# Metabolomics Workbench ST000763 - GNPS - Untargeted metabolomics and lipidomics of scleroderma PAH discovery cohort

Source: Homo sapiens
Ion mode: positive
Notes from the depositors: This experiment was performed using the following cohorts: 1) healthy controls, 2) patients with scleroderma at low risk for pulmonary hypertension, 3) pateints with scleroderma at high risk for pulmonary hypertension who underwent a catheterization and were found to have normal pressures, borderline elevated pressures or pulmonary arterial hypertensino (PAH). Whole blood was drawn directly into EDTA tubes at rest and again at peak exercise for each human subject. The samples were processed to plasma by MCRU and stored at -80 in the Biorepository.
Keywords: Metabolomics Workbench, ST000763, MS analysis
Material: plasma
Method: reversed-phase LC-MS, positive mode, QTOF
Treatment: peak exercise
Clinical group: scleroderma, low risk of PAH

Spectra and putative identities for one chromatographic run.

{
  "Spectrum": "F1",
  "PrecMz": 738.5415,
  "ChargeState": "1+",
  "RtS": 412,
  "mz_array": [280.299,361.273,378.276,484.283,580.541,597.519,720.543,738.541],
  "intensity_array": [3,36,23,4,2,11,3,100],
  "label": ["C19H38N+","C23H37O3+","C19H41NO4P+","C25H43NO6P+","","","","precursor"]
}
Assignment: Ion C42H77NO7P+, likely [M+H]+ of C42H76NO7P; structure open. Class: Glycerophospholipids. Estimated probability 0.99.

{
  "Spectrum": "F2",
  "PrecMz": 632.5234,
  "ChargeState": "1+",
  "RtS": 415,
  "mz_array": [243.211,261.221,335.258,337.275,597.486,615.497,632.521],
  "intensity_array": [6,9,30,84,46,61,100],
  "label": ["C18H27+","C18H29O+","C21H35O3+","C21H37O3+","C39H65O4+ (loss of H2O + NH3)","C39H67O5+ (loss of NH3)","precursor"]
}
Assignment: diacylglycerol; DG 18:2_18:3; C39H66O5; [M+NH4]+.

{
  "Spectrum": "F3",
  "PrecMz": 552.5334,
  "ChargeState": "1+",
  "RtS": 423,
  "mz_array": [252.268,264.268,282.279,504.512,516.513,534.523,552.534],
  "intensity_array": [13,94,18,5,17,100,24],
  "label": ["C17H34N+","C18H34N+","C18H36NO+","C34H66NO+ (loss of CH4O2)","C35H66NO+ (loss of 2 H2O)","C35H68NO2+ (loss of H2O)","precursor"]
}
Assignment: Cer 18:1;O2/17:0, C35H69NO3, [M+H]+; ceramide by its class-specific fragments.

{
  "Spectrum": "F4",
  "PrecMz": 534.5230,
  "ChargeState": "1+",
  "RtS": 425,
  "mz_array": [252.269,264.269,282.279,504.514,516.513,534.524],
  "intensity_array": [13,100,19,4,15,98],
  "label": ["C17H34N+","C18H34N+","C18H36NO+","C34H66NO+ (loss of CH2O)","C35H66NO+ (loss of H2O)","precursor"]
}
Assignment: Ion formula C35H68NO2+; adduct and structure open. Estimated probability 1.00.

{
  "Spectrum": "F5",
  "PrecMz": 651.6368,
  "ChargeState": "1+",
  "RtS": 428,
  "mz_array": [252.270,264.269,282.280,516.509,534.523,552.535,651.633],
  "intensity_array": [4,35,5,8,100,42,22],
  "label": ["C17H34N+","C18H34N+","C18H36NO+","","C35H68NO2+ (loss of C6H15NO)","C35H70NO3+ (loss of C6H13N)","precursor"]
}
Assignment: Lipid Cer 41:2;O2 (C41H79NO3, [M+NH4]+); chains and positions are not fixed. Estimated probability 0.91.

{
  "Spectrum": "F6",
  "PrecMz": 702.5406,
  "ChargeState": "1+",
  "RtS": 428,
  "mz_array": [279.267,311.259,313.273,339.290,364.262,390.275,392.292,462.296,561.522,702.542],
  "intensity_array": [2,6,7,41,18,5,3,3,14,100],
  "label": ["C19H35O+","C19H35O3+","C19H37O3+","C21H39O3+","","C20H41NO4P+","C20H43NO4P+","C23H45NO6P+","C37H69O3+ (loss of C2H8NO4P)","precursor"]
}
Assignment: Ion C39H77NO7P+, likely [M+H]+ of C39H76NO7P; structure open. Class: Glycerophospholipids. Estimated probability 1.00.

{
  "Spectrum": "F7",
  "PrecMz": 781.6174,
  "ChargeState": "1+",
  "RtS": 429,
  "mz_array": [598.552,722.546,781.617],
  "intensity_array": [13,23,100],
  "label": ["","C40H78NNaO6P+ (loss of C3H9N)","precursor"]
}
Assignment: Ion C43H87N2NaO6P+, likely [M+Na]+ of C43H87N2O6P; structure open. Estimated probability 0.90.

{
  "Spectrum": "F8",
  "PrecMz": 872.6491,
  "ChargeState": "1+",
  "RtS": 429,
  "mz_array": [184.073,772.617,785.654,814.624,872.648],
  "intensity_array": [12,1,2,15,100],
  "label": ["C5H15NO4P+","","C50H90O4P+ (loss of C2HNO3)","C50H87O6P+•","precursor"]
}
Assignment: ether phosphatidylcholine; PC O-44:8; C52H90NO7P; [M+H]+.

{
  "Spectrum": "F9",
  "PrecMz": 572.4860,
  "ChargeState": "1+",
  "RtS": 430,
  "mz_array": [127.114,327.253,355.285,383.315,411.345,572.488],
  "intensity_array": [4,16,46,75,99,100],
  "label": ["","C19H35O4+","C21H39O4+","C23H43O4+ (loss of C10H23NO2)","C25H47O4+ (loss of C8H19NO2)","precursor"]
}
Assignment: triacylglycerol; TG 30:0; C33H62O6; [M+NH4]+.

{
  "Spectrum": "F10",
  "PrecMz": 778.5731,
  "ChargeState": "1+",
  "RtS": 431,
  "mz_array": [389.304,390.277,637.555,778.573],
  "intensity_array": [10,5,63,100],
  "label": ["C25H41O3+","C20H41NO4P+","C43H73O3+ (loss of C2H8NO4P)","precursor"]
}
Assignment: Ion formula C45H81NO7P+; adduct and structure open. Class: Glycerophospholipids. Estimated probability 0.99.

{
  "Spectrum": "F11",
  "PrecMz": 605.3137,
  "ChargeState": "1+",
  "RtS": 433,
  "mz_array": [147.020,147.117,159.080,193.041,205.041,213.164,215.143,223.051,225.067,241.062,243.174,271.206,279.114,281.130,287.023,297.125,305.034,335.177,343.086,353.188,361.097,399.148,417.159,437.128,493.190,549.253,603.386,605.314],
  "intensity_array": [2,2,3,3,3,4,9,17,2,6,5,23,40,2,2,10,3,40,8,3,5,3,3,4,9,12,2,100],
  "label": ["","","C11H11O+","","","C16H21+","C15H19O+","C11H12O3P+","","","C17H23O+","C19H27O+","","","","","","","","","","","","","","","","precursor"]
}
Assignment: C33H50O6P2, [M+H]+: Bis (2,4-di-tert-butylphenyl) pentaerythritol diphosphite or an isomer (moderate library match). CC(C)(C)c1ccc(OP2OCC3(COP(Oc4ccc(C(C)(C)C)cc4C(C)(C)C)OC3)CO2)c(C(C)(C)C)c1

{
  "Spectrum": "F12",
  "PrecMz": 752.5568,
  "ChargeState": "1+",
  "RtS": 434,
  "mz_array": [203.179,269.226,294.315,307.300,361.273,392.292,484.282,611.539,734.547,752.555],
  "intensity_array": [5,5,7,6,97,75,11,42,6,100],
  "label": ["C15H23+","C20H29+","C20H40N+","C21H39O+","C23H37O3+","C20H43NO4P+","C25H43NO6P+","C41H71O3+ (loss of C2H8NO4P)","C43H77NO6P+ (loss of H2O)","precursor"]
}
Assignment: Lipid PE O-38:5 (C43H78NO7P, [M+H]+); chains and positions are not fixed. Estimated probability 0.99.
